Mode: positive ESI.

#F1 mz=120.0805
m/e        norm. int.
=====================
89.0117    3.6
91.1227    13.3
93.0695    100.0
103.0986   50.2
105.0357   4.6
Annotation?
Ion formula C8H10N+; adduct and structure open. (p = 0.91). Retention time: 8.2 min.
Peak assignments: m/z 93.0695 C7H9+ loss of HCN

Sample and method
Instrument: LTQ Orbitrap Velos (Thermo Scientific)
Preparation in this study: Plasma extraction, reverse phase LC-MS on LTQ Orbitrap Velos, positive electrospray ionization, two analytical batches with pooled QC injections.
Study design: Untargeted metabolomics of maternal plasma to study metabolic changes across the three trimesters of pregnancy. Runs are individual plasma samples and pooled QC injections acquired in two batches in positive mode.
Run type: pooled QC
Study: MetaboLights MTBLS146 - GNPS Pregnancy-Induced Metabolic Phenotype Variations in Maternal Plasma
Tags: Homo sapiens
Repository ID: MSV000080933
